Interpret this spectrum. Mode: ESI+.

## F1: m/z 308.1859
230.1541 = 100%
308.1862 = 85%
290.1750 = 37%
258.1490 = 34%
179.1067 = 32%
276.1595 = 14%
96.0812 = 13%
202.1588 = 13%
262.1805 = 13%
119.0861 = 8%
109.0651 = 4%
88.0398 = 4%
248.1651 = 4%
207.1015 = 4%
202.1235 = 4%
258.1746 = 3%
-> C17H26NO4+; most likely C17H25NO4 as [M+H]+. No structure assigned. RT = 306 s.
Annotated peaks: 88.0398: C3H6NO2+; 96.0812: C6H10N+; 109.0651: C7H9O+; 119.0861: C9H11+; 179.1067: C11H15O2+; 202.1588: C14H20N+; 230.1541: C15H20NO+ (loss of C2H6O3); 258.1490: C16H20NO2+ (loss of CH6O2); 262.1805: C16H24NO2+ (loss of CH2O2); 276.1595: C16H22NO3+ (loss of CH4O); 290.1750: C17H24NO3+ (loss of H2O); 308.1862: precursor

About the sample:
Source given for the study: environmental samples
MS platform: Q Exactive
Study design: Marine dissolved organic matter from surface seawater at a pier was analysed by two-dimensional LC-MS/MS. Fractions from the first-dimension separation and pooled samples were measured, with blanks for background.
Setting: surface seawater, pier
Method: acidic mobile phase
Material: seawater dissolved organic matter
Data set: 2D-DOM I
Repository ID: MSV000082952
